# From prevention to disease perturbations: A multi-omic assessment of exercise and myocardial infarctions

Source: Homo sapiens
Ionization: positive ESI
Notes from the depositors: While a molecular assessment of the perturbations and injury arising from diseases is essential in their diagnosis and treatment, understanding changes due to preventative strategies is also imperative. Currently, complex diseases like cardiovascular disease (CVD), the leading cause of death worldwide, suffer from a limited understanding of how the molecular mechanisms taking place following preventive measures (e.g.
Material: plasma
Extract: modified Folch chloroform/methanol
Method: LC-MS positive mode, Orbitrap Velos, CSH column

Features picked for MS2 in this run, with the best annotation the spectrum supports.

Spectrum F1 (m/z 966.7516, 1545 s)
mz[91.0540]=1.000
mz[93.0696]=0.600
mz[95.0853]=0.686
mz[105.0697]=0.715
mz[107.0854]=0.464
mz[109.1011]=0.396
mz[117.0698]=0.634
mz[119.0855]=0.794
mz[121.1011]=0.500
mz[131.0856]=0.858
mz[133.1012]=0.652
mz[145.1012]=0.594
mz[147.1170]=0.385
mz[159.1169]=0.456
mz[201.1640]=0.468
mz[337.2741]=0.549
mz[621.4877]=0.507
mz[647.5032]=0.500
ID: Level 3: TG 60:13 | C63H96O6 | [M+NH4]+.
Peak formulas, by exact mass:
- 91.0540 C7H7+
- 93.0696 C7H9+
- 95.0853 C7H11+
- 105.0697 C8H9+
- 107.0854 C8H11+
- 109.1011 C8H13+
- 117.0698 C9H9+
- 119.0855 C9H11+
- 121.1011 C9H13+
- 131.0856 C10H11+
- 133.1012 C10H13+
- 145.1012 C11H13+
- 147.1170 C11H15+
- 159.1169 C12H15+
- 201.1640 C15H21+
- 337.2741 C21H37O3+
- 621.4877 C41H65O4+
- 647.5032 C43H67O4+

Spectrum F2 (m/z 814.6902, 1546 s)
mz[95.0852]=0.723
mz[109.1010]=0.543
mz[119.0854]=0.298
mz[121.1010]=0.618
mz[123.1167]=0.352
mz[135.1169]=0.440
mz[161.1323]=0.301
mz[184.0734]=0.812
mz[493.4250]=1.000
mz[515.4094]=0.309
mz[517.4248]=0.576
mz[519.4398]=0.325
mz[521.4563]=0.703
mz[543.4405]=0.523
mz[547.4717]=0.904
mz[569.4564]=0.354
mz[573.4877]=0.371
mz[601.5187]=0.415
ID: Level 3: TG 48:5 | C51H88O6 | [M+NH4]+. Sum composition; the individual chains are not resolved.
Peak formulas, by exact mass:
- 95.0852 C7H11+
- 109.1010 C8H13+
- 119.0854 C9H11+
- 121.1010 C9H13+
- 123.1167 C9H15+
- 135.1169 C10H15+
- 161.1323 C12H17+
- 493.4250 C31H57O4+
- 515.4094 C33H55O4+
- 517.4248 C33H57O4+
- 519.4398 C33H59O4+
- 521.4563 C33H61O4+
- 543.4405 C35H59O4+
- 547.4717 C35H63O4+
- 569.4564 C37H61O4+
- 573.4877 C37H65O4+
- 601.5187 C39H69O4+

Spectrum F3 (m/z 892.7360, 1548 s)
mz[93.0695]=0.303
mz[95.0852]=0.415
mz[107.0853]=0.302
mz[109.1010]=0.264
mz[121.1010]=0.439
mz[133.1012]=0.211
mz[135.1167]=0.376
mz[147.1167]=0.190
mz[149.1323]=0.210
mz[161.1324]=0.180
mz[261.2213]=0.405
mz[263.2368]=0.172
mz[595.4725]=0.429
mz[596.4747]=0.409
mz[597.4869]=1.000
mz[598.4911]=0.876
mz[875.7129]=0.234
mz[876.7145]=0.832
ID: Lipid: TG 54:8 (C57H94O6, [M+NH4]+).
Peak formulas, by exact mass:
- 93.0695 C7H9+
- 95.0852 C7H11+
- 107.0853 C8H11+
- 109.1010 C8H13+
- 121.1010 C9H13+
- 133.1012 C10H13+
- 135.1167 C10H15+
- 147.1167 C11H15+
- 149.1323 C11H17+
- 161.1324 C12H17+
- 261.2213 C18H29O+
- 263.2368 C18H31O+
- 595.4725 C39H63O4+
- 597.4869 C39H65O4+
- 875.7129 C57H95O6+ (loss of NH3)

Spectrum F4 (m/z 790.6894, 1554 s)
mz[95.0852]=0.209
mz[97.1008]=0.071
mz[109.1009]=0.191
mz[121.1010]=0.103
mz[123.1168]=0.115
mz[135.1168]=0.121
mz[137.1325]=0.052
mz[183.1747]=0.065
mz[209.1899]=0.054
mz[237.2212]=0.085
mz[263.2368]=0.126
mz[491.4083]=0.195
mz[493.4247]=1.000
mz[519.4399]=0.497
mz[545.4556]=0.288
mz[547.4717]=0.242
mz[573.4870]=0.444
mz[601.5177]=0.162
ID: [M+NH4]+ of TG 46:3, C49H88O6 (rule-based lipid annotation).
Peak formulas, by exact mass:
- 95.0852 C7H11+
- 97.1008 C7H13+
- 109.1009 C8H13+
- 121.1010 C9H13+
- 123.1168 C9H15+
- 135.1168 C10H15+
- 137.1325 C10H17+
- 183.1747 C12H23O+
- 209.1899 C14H25O+
- 237.2212 C16H29O+
- 263.2368 C18H31O+
- 491.4083 C31H55O4+
- 493.4247 C31H57O4+
- 519.4399 C33H59O4+
- 545.4556 C35H61O4+
- 547.4717 C35H63O4+
- 573.4870 C37H65O4+
- 601.5177 C39H69O4+ (loss of C10H23NO2)

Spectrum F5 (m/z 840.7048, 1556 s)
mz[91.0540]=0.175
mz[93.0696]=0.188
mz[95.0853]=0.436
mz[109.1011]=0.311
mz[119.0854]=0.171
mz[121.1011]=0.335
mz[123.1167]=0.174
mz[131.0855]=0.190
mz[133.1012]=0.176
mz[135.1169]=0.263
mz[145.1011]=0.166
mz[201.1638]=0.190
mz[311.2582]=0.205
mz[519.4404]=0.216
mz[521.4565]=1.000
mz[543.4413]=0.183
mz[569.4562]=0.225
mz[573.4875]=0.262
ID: [M+NH4]+ of TG 50:6, C53H90O6 (rule-based lipid annotation). Only the total of carbons and double bonds is known.
Peak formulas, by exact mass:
- 91.0540 C7H7+
- 93.0696 C7H9+
- 95.0853 C7H11+
- 109.1011 C8H13+
- 119.0854 C9H11+
- 121.1011 C9H13+
- 123.1167 C9H15+
- 131.0855 C10H11+
- 133.1012 C10H13+
- 135.1169 C10H15+
- 145.1011 C11H13+
- 201.1638 C15H21+
- 311.2582 C19H35O3+
- 519.4404 C33H59O4+
- 521.4565 C33H61O4+
- 543.4413 C35H59O4+
- 569.4562 C37H61O4+
- 573.4875 C37H65O4+

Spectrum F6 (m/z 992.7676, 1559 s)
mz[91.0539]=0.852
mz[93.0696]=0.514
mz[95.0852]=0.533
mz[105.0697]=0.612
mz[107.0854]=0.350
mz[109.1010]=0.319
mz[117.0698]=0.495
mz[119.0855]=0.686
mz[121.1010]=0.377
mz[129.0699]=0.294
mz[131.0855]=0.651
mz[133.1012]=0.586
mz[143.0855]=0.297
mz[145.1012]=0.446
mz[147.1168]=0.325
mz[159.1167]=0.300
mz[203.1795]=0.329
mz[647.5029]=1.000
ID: Lipid: TG 62:14 (C65H98O6, [M+NH4]+).
Peak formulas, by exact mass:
- 91.0539 C7H7+
- 93.0696 C7H9+
- 95.0852 C7H11+
- 105.0697 C8H9+
- 107.0854 C8H11+
- 109.1010 C8H13+
- 117.0698 C9H9+
- 119.0855 C9H11+
- 121.1010 C9H13+
- 129.0699 C10H9+
- 131.0855 C10H11+
- 133.1012 C10H13+
- 143.0855 C11H11+
- 145.1012 C11H13+
- 147.1168 C11H15+
- 159.1167 C12H15+
- 203.1795 C15H23+
- 647.5029 C43H67O4+

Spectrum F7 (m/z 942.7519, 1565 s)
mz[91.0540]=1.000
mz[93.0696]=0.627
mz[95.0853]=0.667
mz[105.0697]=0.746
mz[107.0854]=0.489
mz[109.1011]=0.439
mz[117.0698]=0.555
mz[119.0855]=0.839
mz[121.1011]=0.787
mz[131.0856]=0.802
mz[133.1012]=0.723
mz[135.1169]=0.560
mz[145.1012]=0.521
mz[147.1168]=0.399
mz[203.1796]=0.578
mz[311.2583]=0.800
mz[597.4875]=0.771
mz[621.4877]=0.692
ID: Level 3: TG 58:11 | C61H96O6 | [M+NH4]+.
Peak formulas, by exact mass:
- 91.0540 C7H7+
- 93.0696 C7H9+
- 95.0853 C7H11+
- 105.0697 C8H9+
- 107.0854 C8H11+
- 109.1011 C8H13+
- 117.0698 C9H9+
- 119.0855 C9H11+
- 121.1011 C9H13+
- 131.0856 C10H11+
- 133.1012 C10H13+
- 135.1169 C10H15+
- 145.1012 C11H13+
- 147.1168 C11H15+
- 203.1796 C15H23+
- 311.2583 C19H35O3+
- 597.4875 C39H65O4+
- 621.4877 C41H65O4+

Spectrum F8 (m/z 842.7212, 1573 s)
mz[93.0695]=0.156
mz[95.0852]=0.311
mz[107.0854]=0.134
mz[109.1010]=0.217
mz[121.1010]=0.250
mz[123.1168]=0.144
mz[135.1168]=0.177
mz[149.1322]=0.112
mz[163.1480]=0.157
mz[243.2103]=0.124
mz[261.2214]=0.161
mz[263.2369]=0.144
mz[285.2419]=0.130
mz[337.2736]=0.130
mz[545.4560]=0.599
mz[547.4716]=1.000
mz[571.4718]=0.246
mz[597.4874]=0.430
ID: [M+NH4]+ of TG 50:5, C53H92O6 (rule-based lipid annotation).
Peak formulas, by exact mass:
- 93.0695 C7H9+
- 95.0852 C7H11+
- 107.0854 C8H11+
- 109.1010 C8H13+
- 121.1010 C9H13+
- 123.1168 C9H15+
- 135.1168 C10H15+
- 149.1322 C11H17+
- 163.1480 C12H19+
- 243.2103 C18H27+
- 261.2214 C18H29O+
- 263.2369 C18H31O+
- 285.2419 C17H33O3+
- 337.2736 C21H37O3+
- 545.4560 C35H61O4+
- 547.4716 C35H63O4+
- 571.4718 C37H63O4+
- 597.4874 C39H65O4+

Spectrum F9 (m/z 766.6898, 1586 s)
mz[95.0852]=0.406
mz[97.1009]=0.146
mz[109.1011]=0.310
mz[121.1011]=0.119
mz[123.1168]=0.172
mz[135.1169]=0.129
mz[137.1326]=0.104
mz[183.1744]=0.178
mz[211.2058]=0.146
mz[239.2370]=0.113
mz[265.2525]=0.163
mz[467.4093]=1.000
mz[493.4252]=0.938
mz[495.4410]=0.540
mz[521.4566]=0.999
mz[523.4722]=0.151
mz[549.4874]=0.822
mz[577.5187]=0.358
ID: [M+NH4]+ of TG 44:1, C47H88O6 (rule-based lipid annotation).
Peak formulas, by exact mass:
- 95.0852 C7H11+
- 97.1009 C7H13+
- 109.1011 C8H13+
- 121.1011 C9H13+
- 123.1168 C9H15+
- 135.1169 C10H15+
- 137.1326 C10H17+
- 183.1744 C12H23O+
- 211.2058 C14H27O+
- 239.2370 C16H31O+
- 265.2525 C18H33O+
- 467.4093 C29H55O4+
- 493.4252 C31H57O4+
- 495.4410 C31H59O4+
- 521.4566 C33H61O4+
- 523.4722 C33H63O4+
- 549.4874 C35H65O4+
- 577.5187 C37H69O4+ (loss of C10H23NO2)

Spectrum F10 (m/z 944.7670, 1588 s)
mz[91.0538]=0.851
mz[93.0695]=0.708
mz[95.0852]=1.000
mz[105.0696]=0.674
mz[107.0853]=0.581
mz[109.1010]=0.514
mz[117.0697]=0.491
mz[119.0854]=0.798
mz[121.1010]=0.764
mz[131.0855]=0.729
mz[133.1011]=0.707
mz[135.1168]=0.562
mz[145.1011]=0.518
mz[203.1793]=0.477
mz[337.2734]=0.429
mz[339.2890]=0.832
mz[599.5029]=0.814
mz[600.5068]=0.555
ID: [M+NH4]+ of TG 58:10, C61H98O6 (rule-based lipid annotation).
Peak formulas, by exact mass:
- 91.0538 C7H7+
- 93.0695 C7H9+
- 95.0852 C7H11+
- 105.0696 C8H9+
- 107.0853 C8H11+
- 109.1010 C8H13+
- 117.0697 C9H9+
- 119.0854 C9H11+
- 121.1010 C9H13+
- 131.0855 C10H11+
- 133.1011 C10H13+
- 135.1168 C10H15+
- 145.1011 C11H13+
- 203.1793 C15H23+
- 337.2734 C21H37O3+
- 339.2890 C21H39O3+
- 599.5029 C39H67O4+

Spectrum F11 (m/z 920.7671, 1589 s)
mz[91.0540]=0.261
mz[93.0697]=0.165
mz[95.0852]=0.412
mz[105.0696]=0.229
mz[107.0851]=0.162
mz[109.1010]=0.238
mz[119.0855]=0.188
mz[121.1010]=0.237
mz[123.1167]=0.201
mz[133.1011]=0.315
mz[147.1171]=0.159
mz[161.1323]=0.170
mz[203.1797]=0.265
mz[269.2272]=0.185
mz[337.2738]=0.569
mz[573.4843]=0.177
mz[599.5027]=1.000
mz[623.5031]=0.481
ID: [M+NH4]+ of TG 56:8, C59H98O6 (rule-based lipid annotation). Only the total of carbons and double bonds is known.
Peak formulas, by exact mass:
- 91.0540 C7H7+
- 93.0697 C7H9+
- 95.0852 C7H11+
- 105.0696 C8H9+
- 107.0851 C8H11+
- 109.1010 C8H13+
- 119.0855 C9H11+
- 121.1010 C9H13+
- 123.1167 C9H15+
- 133.1011 C10H13+
- 147.1171 C11H15+
- 161.1323 C12H17+
- 203.1797 C15H23+
- 269.2272 C20H29+
- 337.2738 C21H37O3+
- 599.5027 C39H67O4+
- 623.5031 C41H67O4+

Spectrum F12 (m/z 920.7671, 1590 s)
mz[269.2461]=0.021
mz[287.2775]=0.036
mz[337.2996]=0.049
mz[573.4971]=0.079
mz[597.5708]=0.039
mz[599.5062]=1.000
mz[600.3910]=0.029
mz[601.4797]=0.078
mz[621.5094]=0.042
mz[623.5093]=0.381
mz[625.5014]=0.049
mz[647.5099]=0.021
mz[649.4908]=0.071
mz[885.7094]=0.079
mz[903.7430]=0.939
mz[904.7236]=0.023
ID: Ion formula C59H102NO6+; adduct and structure open. Class: Glycerolipids.
Peak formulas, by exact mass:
- 599.5062 C42H65NO+•
- 601.4797 C38H65O5+
- 621.5094 C38H69O6+
- 623.5093 C37H69NO6+•
- 903.7430 C59H99O6+ (loss of NH3)

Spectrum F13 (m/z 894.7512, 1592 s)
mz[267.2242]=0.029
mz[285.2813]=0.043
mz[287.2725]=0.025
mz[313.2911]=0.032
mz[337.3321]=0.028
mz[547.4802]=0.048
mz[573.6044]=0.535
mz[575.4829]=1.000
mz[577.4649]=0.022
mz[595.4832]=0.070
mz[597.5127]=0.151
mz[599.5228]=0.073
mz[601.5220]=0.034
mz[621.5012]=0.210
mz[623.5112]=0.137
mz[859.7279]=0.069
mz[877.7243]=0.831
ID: Tentative composition C57H100NO6+.
Peak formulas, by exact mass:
- 575.4829 C40H63O2+
- 597.5127 C39H67NO3+•
- 599.5228 C36H71O6+
- 623.5112 C37H69NO6+•
- 877.7243 C57H97O6+ (loss of NH3)

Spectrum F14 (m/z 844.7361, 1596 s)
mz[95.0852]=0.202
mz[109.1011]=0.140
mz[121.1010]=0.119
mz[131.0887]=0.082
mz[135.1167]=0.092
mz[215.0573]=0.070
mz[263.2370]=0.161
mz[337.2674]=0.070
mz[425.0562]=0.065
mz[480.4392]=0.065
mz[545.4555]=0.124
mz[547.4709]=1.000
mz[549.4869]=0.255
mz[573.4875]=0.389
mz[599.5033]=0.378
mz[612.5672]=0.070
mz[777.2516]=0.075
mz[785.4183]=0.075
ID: [M+NH4]+ of TG 50:4, C53H94O6 (rule-based lipid annotation).
Peak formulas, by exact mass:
- 95.0852 C7H11+
- 109.1011 C8H13+
- 121.1010 C9H13+
- 135.1167 C10H15+
- 263.2370 C18H31O+
- 480.4392 C30H58NO3+
- 545.4555 C35H61O4+
- 547.4709 C35H63O4+
- 549.4869 C35H65O4+
- 573.4875 C37H65O4+
- 599.5033 C39H67O4+

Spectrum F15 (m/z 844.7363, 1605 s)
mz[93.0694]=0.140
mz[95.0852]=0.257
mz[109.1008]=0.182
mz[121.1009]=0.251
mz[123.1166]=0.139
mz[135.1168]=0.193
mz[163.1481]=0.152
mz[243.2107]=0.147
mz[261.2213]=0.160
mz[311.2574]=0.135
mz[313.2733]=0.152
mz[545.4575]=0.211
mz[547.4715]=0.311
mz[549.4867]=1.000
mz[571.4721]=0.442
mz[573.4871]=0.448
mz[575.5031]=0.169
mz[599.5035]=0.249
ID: Level 3: TG 50:4 | C53H94O6 | [M+NH4]+.
Peak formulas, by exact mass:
- 93.0694 C7H9+
- 95.0852 C7H11+
- 109.1008 C8H13+
- 121.1009 C9H13+
- 123.1166 C9H15+
- 135.1168 C10H15+
- 163.1481 C12H19+
- 243.2107 C18H27+
- 261.2213 C18H29O+
- 311.2574 C19H35O3+
- 313.2733 C19H37O3+
- 545.4575 C35H61O4+
- 547.4715 C35H63O4+
- 549.4867 C35H65O4+
- 571.4721 C37H63O4+
- 573.4871 C37H65O4+
- 575.5031 C37H67O4+
- 599.5035 C39H67O4+

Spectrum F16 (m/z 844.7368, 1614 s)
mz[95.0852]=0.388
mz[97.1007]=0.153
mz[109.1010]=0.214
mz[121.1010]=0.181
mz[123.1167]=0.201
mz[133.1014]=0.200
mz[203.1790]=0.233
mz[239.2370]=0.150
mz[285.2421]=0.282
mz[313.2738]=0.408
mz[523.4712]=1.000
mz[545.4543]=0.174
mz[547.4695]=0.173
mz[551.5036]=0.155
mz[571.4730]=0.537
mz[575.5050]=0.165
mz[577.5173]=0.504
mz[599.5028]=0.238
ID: Level 3: TG 50:4 | C53H94O6 | [M+NH4]+.
Peak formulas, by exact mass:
- 95.0852 C7H11+
- 97.1007 C7H13+
- 109.1010 C8H13+
- 121.1010 C9H13+
- 123.1167 C9H15+
- 133.1014 C10H13+
- 203.1790 C15H23+
- 239.2370 C16H31O+
- 285.2421 C17H33O3+
- 313.2738 C19H37O3+
- 523.4712 C33H63O4+
- 545.4543 C35H61O4+
- 547.4695 C35H63O4+
- 551.5036 C35H67O4+
- 571.4730 C37H63O4+
- 575.5050 C37H67O4+
- 577.5173 C37H69O4+
- 599.5028 C39H67O4+

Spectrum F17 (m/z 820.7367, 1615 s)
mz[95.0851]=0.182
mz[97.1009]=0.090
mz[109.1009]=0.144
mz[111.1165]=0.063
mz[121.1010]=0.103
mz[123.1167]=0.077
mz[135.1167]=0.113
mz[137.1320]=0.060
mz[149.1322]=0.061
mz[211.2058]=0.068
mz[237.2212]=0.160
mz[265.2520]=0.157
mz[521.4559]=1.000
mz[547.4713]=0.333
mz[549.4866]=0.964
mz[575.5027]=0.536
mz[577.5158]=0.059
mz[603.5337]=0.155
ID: Lipid: TG 48:2 (C51H94O6, [M+NH4]+).
Peak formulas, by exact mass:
- 95.0851 C7H11+
- 97.1009 C7H13+
- 109.1009 C8H13+
- 111.1165 C8H15+
- 121.1010 C9H13+
- 123.1167 C9H15+
- 135.1167 C10H15+
- 137.1320 C10H17+
- 149.1322 C11H17+
- 211.2058 C14H27O+
- 237.2212 C16H29O+
- 265.2520 C18H33O+
- 521.4559 C33H61O4+
- 547.4713 C35H63O4+
- 549.4866 C35H65O4+
- 575.5027 C37H67O4+
- 603.5337 C39H71O4+

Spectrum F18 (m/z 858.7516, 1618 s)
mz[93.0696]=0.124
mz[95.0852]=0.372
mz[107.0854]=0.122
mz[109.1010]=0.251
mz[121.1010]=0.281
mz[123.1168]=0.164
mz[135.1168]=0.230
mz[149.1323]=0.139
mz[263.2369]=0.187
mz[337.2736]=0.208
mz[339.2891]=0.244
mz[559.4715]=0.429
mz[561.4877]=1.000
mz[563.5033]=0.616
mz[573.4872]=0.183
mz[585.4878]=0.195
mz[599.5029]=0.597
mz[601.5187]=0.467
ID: Level 3: TG 51:4 | C54H96O6 | [M+NH4]+.
Peak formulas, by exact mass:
- 93.0696 C7H9+
- 95.0852 C7H11+
- 107.0854 C8H11+
- 109.1010 C8H13+
- 121.1010 C9H13+
- 123.1168 C9H15+
- 135.1168 C10H15+
- 149.1323 C11H17+
- 263.2369 C18H31O+
- 337.2736 C21H37O3+
- 339.2891 C21H39O3+
- 559.4715 C36H63O4+
- 561.4877 C36H65O4+
- 563.5033 C36H67O4+
- 573.4872 C37H65O4+
- 585.4878 C38H65O4+
- 599.5029 C39H67O4+
- 601.5187 C39H69O4+

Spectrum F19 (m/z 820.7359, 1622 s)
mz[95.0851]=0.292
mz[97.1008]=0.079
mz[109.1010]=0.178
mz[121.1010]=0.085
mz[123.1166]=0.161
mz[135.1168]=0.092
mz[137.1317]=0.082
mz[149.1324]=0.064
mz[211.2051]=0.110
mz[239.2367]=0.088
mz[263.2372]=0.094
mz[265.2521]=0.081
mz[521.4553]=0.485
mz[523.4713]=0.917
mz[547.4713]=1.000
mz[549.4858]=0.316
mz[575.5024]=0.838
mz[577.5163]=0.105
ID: Lipid: TG 48:2 (C51H94O6, [M+NH4]+).
Peak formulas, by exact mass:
- 95.0851 C7H11+
- 97.1008 C7H13+
- 109.1010 C8H13+
- 121.1010 C9H13+
- 123.1166 C9H15+
- 135.1168 C10H15+
- 137.1317 C10H17+
- 149.1324 C11H17+
- 211.2051 C14H27O+
- 239.2367 C16H31O+
- 263.2372 C18H31O+
- 265.2521 C18H33O+
- 521.4553 C33H61O4+
- 523.4713 C33H63O4+
- 547.4713 C35H63O4+
- 549.4858 C35H65O4+
- 575.5024 C37H67O4+
- 577.5163 C37H69O4+

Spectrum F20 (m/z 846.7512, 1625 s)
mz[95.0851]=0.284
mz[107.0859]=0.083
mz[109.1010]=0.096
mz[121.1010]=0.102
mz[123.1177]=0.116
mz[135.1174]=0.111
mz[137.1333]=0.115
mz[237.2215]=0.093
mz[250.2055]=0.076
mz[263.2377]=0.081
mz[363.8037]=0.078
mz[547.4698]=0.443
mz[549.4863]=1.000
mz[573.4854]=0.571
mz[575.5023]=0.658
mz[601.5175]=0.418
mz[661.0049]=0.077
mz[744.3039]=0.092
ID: Level 3: TG 50:3 | C53H96O6 | [M+NH4]+.
Peak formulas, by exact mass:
- 95.0851 C7H11+
- 107.0859 C8H11+
- 109.1010 C8H13+
- 121.1010 C9H13+
- 123.1177 C9H15+
- 135.1174 C10H15+
- 137.1333 C10H17+
- 237.2215 C16H29O+
- 263.2377 C18H31O+
- 547.4698 C35H63O4+
- 549.4863 C35H65O4+
- 573.4854 C37H65O4+
- 575.5023 C37H67O4+
- 601.5175 C39H69O4+

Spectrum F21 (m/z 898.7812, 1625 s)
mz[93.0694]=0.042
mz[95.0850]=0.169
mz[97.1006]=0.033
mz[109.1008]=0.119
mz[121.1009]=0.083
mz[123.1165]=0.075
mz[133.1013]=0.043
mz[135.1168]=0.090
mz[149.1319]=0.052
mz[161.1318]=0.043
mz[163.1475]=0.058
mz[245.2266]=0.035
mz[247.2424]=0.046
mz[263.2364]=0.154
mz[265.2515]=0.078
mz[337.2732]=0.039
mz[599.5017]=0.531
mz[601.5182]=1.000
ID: Level 3: TG 54:5 | C57H100O6 | [M+NH4]+.
Peak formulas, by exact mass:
- 93.0694 C7H9+
- 95.0850 C7H11+
- 109.1008 C8H13+
- 121.1009 C9H13+
- 123.1165 C9H15+
- 133.1013 C10H13+
- 135.1168 C10H15+
- 149.1319 C11H17+
- 161.1318 C12H17+
- 163.1475 C12H19+
- 247.2424 C18H31+
- 263.2364 C18H31O+
- 265.2515 C18H33O+
- 599.5017 C39H67O4+
- 601.5182 C39H69O4+

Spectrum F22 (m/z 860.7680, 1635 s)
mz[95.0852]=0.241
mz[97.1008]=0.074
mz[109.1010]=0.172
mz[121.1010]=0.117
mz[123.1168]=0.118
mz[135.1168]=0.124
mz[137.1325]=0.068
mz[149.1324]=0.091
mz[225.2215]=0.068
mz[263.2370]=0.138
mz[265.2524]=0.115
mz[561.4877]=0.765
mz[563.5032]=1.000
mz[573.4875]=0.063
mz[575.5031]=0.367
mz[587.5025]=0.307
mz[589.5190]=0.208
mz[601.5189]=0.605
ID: Lipid: TG 51:3 (C54H98O6, [M+NH4]+).
Peak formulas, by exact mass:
- 95.0852 C7H11+
- 97.1008 C7H13+
- 109.1010 C8H13+
- 121.1010 C9H13+
- 123.1168 C9H15+
- 135.1168 C10H15+
- 137.1325 C10H17+
- 149.1324 C11H17+
- 225.2215 C15H29O+
- 263.2370 C18H31O+
- 265.2524 C18H33O+
- 561.4877 C36H65O4+
- 563.5032 C36H67O4+
- 573.4875 C37H65O4+
- 575.5031 C37H67O4+
- 587.5025 C38H67O4+
- 589.5190 C38H69O4+
- 601.5189 C39H69O4+

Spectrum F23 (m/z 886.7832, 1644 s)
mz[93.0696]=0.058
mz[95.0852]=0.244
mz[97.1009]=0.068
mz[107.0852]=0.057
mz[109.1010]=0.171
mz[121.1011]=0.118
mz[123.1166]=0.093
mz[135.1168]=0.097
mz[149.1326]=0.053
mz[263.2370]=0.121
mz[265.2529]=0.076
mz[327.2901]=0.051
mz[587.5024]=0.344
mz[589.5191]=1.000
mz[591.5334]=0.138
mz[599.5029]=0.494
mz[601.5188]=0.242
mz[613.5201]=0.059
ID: Level 3: TG 53:4 | C56H100O6 | [M+NH4]+. Sum composition; the individual chains are not resolved.
Peak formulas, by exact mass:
- 93.0696 C7H9+
- 95.0852 C7H11+
- 97.1009 C7H13+
- 107.0852 C8H11+
- 109.1010 C8H13+
- 121.1011 C9H13+
- 123.1166 C9H15+
- 135.1168 C10H15+
- 149.1326 C11H17+
- 263.2370 C18H31O+
- 265.2529 C18H33O+
- 327.2901 C20H39O3+
- 587.5024 C38H67O4+
- 589.5191 C38H69O4+
- 591.5334 C38H71O4+
- 599.5029 C39H67O4+
- 601.5188 C39H69O4+
- 613.5201 C40H69O4+

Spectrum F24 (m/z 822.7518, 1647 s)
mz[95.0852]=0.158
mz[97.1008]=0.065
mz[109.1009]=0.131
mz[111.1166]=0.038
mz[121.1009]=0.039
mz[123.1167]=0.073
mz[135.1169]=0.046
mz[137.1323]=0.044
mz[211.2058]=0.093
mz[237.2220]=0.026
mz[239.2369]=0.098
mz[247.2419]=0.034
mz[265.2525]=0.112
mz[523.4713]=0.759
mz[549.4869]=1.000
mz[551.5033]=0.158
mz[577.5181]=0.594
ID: Level 3: TG 48:1 | C51H96O6 | [M+NH4]+.
Peak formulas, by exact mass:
- 95.0852 C7H11+
- 97.1008 C7H13+
- 109.1009 C8H13+
- 123.1167 C9H15+
- 135.1169 C10H15+
- 137.1323 C10H17+
- 211.2058 C14H27O+
- 239.2369 C16H31O+
- 265.2525 C18H33O+
- 523.4713 C33H63O4+
- 549.4869 C35H65O4+
- 551.5033 C35H67O4+
- 577.5181 C37H69O4+

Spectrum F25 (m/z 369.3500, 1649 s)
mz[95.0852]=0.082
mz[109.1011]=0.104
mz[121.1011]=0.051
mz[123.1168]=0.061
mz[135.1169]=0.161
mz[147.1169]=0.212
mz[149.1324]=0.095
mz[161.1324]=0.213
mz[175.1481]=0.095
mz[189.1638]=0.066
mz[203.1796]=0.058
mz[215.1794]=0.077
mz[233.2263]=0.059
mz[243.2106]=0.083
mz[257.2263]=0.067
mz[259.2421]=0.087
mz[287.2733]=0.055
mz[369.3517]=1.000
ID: Ion formula C27H45+; adduct and structure open. Class: Steroids and steroid derivatives.
Peak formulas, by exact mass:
- 95.0852 C7H11+
- 109.1011 C8H13+
- 121.1011 C9H13+
- 123.1168 C9H15+
- 135.1169 C10H15+
- 147.1169 C11H15+
- 149.1324 C11H17+
- 161.1324 C12H17+
- 175.1481 C13H19+ (loss of C14H26)
- 189.1638 C14H21+ (loss of C13H24)
- 203.1796 C15H23+ (loss of C12H22)
- 215.1794 C16H23+ (loss of C11H22)
- 233.2263 C17H29+ (loss of C10H16)
- 243.2106 C18H27+ (loss of C9H18)
- 257.2263 C19H29+ (loss of C8H16)
- 259.2421 C19H31+ (loss of C8H14)
- 287.2733 C21H35+ (loss of C6H10)
- 369.3517 C27H45+ (precursor)

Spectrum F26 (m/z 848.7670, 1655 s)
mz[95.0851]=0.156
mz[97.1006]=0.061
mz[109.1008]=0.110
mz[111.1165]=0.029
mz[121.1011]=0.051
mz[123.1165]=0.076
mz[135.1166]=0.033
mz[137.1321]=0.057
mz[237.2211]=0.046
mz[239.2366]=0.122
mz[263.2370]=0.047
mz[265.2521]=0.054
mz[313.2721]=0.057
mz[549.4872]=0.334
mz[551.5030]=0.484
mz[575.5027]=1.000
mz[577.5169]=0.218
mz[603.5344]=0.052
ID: Level 3: TG 50:2 | C53H98O6 | [M+NH4]+. Sum composition; the individual chains are not resolved.
Peak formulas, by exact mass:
- 95.0851 C7H11+
- 97.1006 C7H13+
- 109.1008 C8H13+
- 121.1011 C9H13+
- 123.1165 C9H15+
- 137.1321 C10H17+
- 237.2211 C16H29O+
- 239.2366 C16H31O+
- 263.2370 C18H31O+
- 265.2521 C18H33O+
- 313.2721 C19H37O3+
- 549.4872 C35H65O4+
- 551.5030 C35H67O4+
- 575.5027 C37H67O4+
- 577.5169 C37H69O4+
- 603.5344 C39H71O4+

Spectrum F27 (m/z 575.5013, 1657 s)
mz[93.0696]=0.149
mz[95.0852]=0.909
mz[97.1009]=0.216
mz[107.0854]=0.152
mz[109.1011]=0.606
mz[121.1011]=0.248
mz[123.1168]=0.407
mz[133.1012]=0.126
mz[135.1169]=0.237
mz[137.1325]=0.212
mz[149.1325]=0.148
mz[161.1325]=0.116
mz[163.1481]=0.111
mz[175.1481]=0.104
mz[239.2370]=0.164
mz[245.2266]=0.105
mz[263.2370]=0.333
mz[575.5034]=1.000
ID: Ion formula C37H67O4+; adduct and structure open. Class: Glycerolipids.
Peak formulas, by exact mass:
- 93.0696 C7H9+
- 95.0852 C7H11+
- 97.1009 C7H13+
- 107.0854 C8H11+
- 109.1011 C8H13+
- 121.1011 C9H13+
- 123.1168 C9H15+
- 133.1012 C10H13+
- 135.1169 C10H15+
- 137.1325 C10H17+
- 149.1325 C11H17+
- 161.1325 C12H17+
- 163.1481 C12H19+
- 175.1481 C13H19+
- 239.2370 C16H31O+
- 245.2266 C18H29+
- 263.2370 C18H31O+
- 575.5034 C37H67O4+ (precursor)

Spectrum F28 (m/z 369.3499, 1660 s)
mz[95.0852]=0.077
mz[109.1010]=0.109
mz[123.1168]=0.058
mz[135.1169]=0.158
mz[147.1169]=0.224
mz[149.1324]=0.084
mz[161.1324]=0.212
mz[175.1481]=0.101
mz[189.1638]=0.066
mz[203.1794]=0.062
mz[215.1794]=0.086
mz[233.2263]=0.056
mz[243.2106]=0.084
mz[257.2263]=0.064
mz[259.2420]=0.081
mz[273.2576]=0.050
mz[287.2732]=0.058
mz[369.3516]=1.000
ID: Ion formula C27H45+; adduct and structure open.
Peak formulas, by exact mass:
- 95.0852 C7H11+
- 109.1010 C8H13+
- 123.1168 C9H15+
- 135.1169 C10H15+
- 147.1169 C11H15+
- 149.1324 C11H17+
- 161.1324 C12H17+
- 175.1481 C13H19+ (loss of C14H26)
- 189.1638 C14H21+ (loss of C13H24)
- 203.1794 C15H23+ (loss of C12H22)
- 215.1794 C16H23+ (loss of C11H22)
- 233.2263 C17H29+ (loss of C10H16)
- 243.2106 C18H27+ (loss of C9H18)
- 257.2263 C19H29+ (loss of C8H16)
- 259.2420 C19H31+ (loss of C8H14)
- 273.2576 C20H33+ (loss of C7H12)
- 287.2732 C21H35+ (loss of C6H10)
- 369.3516 C27H45+ (precursor)

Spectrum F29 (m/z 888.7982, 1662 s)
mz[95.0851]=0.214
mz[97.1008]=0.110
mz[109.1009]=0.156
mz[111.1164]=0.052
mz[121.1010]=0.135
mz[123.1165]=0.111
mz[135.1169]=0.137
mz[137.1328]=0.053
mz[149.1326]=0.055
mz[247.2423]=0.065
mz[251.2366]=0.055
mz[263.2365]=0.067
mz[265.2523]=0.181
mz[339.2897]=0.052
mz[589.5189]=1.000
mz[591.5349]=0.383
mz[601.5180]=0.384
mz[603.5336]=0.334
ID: Lipid: TG 53:3 (C56H102O6, [M+NH4]+).
Peak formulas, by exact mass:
- 95.0851 C7H11+
- 97.1008 C7H13+
- 109.1009 C8H13+
- 111.1164 C8H15+
- 121.1010 C9H13+
- 123.1165 C9H15+
- 135.1169 C10H15+
- 137.1328 C10H17+
- 149.1326 C11H17+
- 247.2423 C18H31+
- 251.2366 C17H31O+
- 263.2365 C18H31O+
- 265.2523 C18H33O+
- 339.2897 C21H39O3+
- 589.5189 C38H69O4+
- 591.5349 C38H71O4+
- 601.5180 C39H69O4+
- 603.5336 C39H71O4+
